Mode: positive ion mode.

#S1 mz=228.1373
top (> 50 %)	167.0859 [C13H11+ (C2H7NO lost)]
high (15–50 %)	152.0613; 165.0697 [C13H9+ (C2H9NO lost)]; 168.0888
mid (4–15 %)	166.0753; 184.0988
Interpretation: Composition C15H18NO+; not identified further. Observed at 4.5 min.

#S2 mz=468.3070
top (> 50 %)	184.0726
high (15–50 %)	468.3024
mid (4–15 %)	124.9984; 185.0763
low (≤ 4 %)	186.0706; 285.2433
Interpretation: Composition C22H47NO7P+; not identified further. Observed at 6.8 min.

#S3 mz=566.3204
top (> 50 %)	566.3212 [C28H50NNaO7P+ precursor]
high (15–50 %)	146.9813; 184.0725; 507.2440 [C25H41NaO7P+ (C3H9N lost)]
mid (4–15 %)	384.2591; 508.2478
Interpretation: Composition C28H50NNaO7P+; not identified further. Likely class: Glycerophospholipids. Observed at 7.4 min.

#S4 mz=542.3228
top (> 50 %)	542.3235 [C26H50NNaO7P+ precursor]
high (15–50 %)	104.1084; 184.0716; 483.2491 [C23H41NaO7P+ (C3H9N lost)]
mid (4–15 %)	146.9819; 337.2736; 484.2538
low (≤ 4 %)	105.1134; 124.9993; 166.0607; 176.9880; 338.2843; 439.2188; 440.2251; 485.2599; 539.8188
Interpretation: Composition C26H50NNaO7P+; not identified further. Likely class: Glycerophospholipids. Observed at 7.4 min.

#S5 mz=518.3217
top (> 50 %)	518.3214 [C24H50NNaO7P+ precursor]
high (15–50 %)	104.1074 [C5H14NO+]; 459.2467 [C21H41NaO7P+ (C3H9N lost)]
mid (4–15 %)	146.9807; 313.2720 [C19H37O3+]; 460.2518
low (≤ 4 %)	105.1110; 162.9446; 176.9920; 184.0711; 314.2752; 415.2193 [C19H37NaO6P+]; 461.2527; 462.2536; 478.3206; 515.3082; 515.8095; 516.3075
Interpretation: Composition C24H50NNaO7P+; not identified further. Likely class: Glycerophospholipids. Observed at 7.7 min.

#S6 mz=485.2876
top (> 50 %)	313.2729 [C19H37O3+]
high (15–50 %)	314.2739; 449.2633 [C22H42O7P+ (2 H2O lost)]
mid (4–15 %)	98.9853; 155.0116; 239.2319; 247.0580; 315.2830; 450.2673; 467.2843; 468.2773
low (≤ 4 %)	173.0207 [C3H10O6P+]
Interpretation: LPG 16:0, C22H45O9P, [M+H]+ (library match). Belongs to lysophosphatidylglycerol. Observed at 7.8 min.

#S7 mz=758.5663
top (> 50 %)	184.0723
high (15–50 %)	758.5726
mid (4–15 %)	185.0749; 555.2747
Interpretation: Ion C42H81NO8P+, likely [M+H]+ of C42H80NO8P; structure open. Likely class: Glycerophospholipids. Observed at 8.1 min.

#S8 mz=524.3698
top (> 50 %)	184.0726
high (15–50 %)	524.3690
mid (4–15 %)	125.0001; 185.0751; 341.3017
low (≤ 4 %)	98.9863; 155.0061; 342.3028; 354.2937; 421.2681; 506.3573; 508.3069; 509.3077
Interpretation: Composition C26H55NO7P+; not identified further. Likely class: Glycerophospholipids. Observed at 8.3 min.

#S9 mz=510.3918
top (> 50 %)	341.3024 [C21H41O3+]; 510.3918 [C26H57NO6P+ precursor]
high (15–50 %)	104.1072 [C5H14NO+]; 124.9997; 184.0738
mid (4–15 %)	98.9837 [H4O4P+]; 166.0615 [C5H13NO3P+]; 185.0765; 342.3070; 449.2386; 450.2738; 508.3678
Interpretation: Ion C26H57NO6P+, likely [M+H]+ of C26H56NO6P; structure open. Likely class: Glycerophospholipids. Observed at 8.7 min.

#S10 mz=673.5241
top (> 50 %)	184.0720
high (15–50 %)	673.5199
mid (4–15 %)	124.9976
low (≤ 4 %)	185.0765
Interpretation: Ion C37H74N2O6P+, likely [M+H]+ of C37H73N2O6P; structure open. Likely class: Sphingolipids. Observed at 10.3 min.

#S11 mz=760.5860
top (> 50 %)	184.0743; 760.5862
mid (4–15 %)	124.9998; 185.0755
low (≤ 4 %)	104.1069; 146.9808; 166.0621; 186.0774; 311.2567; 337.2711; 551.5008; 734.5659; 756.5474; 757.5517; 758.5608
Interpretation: Composition C42H83NO8P+; not identified further. Likely class: Glycerophospholipids. Observed at 11.6 min.

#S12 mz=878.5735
top (> 50 %)	601.5178 [C39H69O4+]
high (15–50 %)	184.0713; 602.5201
mid (4–15 %)	135.1193; 146.9791; 147.1183; 175.1467 [C13H19+]; 265.2537 [C18H33O+]; 283.0167; 286.9899; 313.2708; 339.2845; 599.4966; 600.4940; 603.5257; 876.6896
low (≤ 4 %)	149.1278; 337.2748
Interpretation: Ion C45H85NO13P+, likely [M+NH4]+ of C45H81O13P; structure open. Likely class: Glycerophospholipids. Observed at 11.8 min.

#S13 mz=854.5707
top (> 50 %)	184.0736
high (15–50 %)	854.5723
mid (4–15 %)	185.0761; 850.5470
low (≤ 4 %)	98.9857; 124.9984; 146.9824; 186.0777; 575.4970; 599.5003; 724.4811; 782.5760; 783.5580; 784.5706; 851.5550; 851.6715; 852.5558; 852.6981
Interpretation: Lipid PC 42:10 (C50H80NO8P, [M+H]+); chains and positions are not fixed. Observed at 12.0 min.

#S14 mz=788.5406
top (> 50 %)	184.0730; 339.2888 [C21H39O3+]; 599.5039 [C39H67O4+]
high (15–50 %)	313.2724 [C19H37O3+]; 337.2725 [C21H37O3+]; 600.5054; 737.5121; 786.6012
mid (4–15 %)	125.0003; 185.0742; 314.2747; 338.2756; 340.2900; 601.5113; 738.5078 [C41H73NO8P+ (CH6O2 lost)]; 755.5218; 756.5364
low (≤ 4 %)	239.2343
Interpretation: Composition C42H79NO10P+; not identified further. Likely class: Glycerophospholipids. Observed at 12.0 min.

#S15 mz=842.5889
top (> 50 %)	339.2893 [C21H39O3+]; 389.3058 [C25H41O3+]
high (15–50 %)	184.0731; 340.2906; 341.3006; 390.3105; 655.5656 [C43H75O4+]; 656.5686 [C39H79NO4P+]; 825.5656 [C46H82O10P+ (NH3 lost)]; 840.5667
mid (4–15 %)	146.9790; 198.9785 [C7H4O5P+]; 651.5278; 654.5417; 776.5175 [C44H75NO8P+ (C2H10O2 lost)]; 789.5421 [C46H78O8P+ (2 H2O + NH3 lost)]; 790.5519; 807.5587 [C46H80O9P+ (H2O + NH3 lost)]
Interpretation: Composition C46H85NO10P+; not identified further. Likely class: Glycerophospholipids. Observed at 12.3 min.

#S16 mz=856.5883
top (> 50 %)	184.0739
high (15–50 %)	185.0776; 577.5200 [C37H69O4+]
mid (4–15 %)	98.9821; 124.9989; 283.0152 [C15H8O4P+]; 578.5250; 794.4908; 854.7061; 856.5820 [C50H83NO8P+ precursor]
low (≤ 4 %)	186.0821
Interpretation: Level 3: PC 42:9 | C50H82NO8P | [M+H]+. Sum composition; the individual chains are not resolved. Observed at 12.4 min.

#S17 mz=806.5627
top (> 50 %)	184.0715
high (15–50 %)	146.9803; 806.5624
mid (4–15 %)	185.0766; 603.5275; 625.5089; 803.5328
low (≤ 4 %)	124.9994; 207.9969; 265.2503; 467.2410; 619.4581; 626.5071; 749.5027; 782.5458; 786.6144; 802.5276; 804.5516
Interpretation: Composition C46H81NO8P+; not identified further. Likely class: Glycerophospholipids. Observed at 12.5 min.

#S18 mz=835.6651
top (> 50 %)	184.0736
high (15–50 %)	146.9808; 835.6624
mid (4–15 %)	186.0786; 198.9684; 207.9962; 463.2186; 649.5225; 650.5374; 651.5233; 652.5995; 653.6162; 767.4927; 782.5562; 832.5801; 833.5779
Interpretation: Composition C47H93N2NaO6P+; not identified further. This ion alone may not settle the call. Observed at 13.0 min.

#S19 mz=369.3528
top (> 50 %)	369.3536 [C27H45+ precursor]
high (15–50 %)	147.1165 [C11H15+]; 161.1333 [C12H17+]
mid (4–15 %)	105.0713; 107.0871; 109.1013 [C8H13+]; 121.1017 [C9H13+]; 133.1013 [C10H13+]; 135.1175 [C10H15+]; 149.1314 [C11H17+]; 162.1355; 175.1469 [C13H19+]; 205.1972; 215.1788 [C16H23+]; 233.2262 [C17H29+]; 243.2116 [C18H27+]; 247.2454; 259.2461
Interpretation: Composition C27H45+; not identified further. Likely class: Steroids and steroid derivatives. Observed at 13.3 min.

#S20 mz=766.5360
top (> 50 %)	625.5178 [C41H69O4+]; 626.5226 [C37H73NO4P+]; 766.5358 [C43H77NO8P+ precursor]
high (15–50 %)	184.0717; 339.2870 [C21H39O3+]; 577.5192 [C37H69O4+]; 762.5068; 763.5064
mid (4–15 %)	95.0860 [C7H11+]; 120.9655; 131.0856 [C10H11+]; 133.1011 [C10H13+]; 265.2488; 330.2751; 340.2951; 578.5160 [C36H68NO4+]; 627.5256; 764.5110
Interpretation: Composition C43H77NO8P+; not identified further. Likely class: Glycerophospholipids. Observed at 13.3 min.

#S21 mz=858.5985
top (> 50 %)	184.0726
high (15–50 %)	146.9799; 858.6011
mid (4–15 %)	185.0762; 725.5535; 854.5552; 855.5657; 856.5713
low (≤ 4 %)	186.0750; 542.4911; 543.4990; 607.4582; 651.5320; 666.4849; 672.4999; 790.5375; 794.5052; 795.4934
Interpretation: Lipid PC 42:8 (C50H84NO8P, [M+H]+); chains and positions are not fixed. Observed at 13.7 min.

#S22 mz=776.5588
top (> 50 %)	184.0735
high (15–50 %)	146.9815; 385.2712; 392.2924; 575.5026 [C37H67O4+]; 597.4884; 774.5985; 776.5574 [C45H79NO7P+ precursor]
mid (4–15 %)	294.3123; 386.2778; 635.5435 [C43H71O3+]; 636.5387; 721.4861; 758.5527 [C45H77NO6P+ (H2O lost)]; 759.5650; 766.5804; 767.5774; 774.5476
Interpretation: Composition C45H79NO7P+; not identified further. Likely class: Glycerophospholipids. Observed at 16.8 min.

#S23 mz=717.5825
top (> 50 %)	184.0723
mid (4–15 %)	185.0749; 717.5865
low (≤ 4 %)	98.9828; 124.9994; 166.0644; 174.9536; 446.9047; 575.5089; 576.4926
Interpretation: Lipid SM 35:1;O2 (C40H81N2O6P, [M+H]+); chains and positions are not fixed. Observed at 17.0 min.

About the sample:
Source: Homo sapiens
Instrument: maXis
Study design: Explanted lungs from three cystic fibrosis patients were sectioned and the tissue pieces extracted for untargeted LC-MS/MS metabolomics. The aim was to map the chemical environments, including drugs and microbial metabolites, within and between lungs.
Sample: material: lung tissue; clinical group: cystic fibrosis; extract: ethyl acetate:methanol:water 2:2:1
Study: Cystic Fibrosis Human lung tissue
Keywords: cystic fibrosis, human tissue, lung
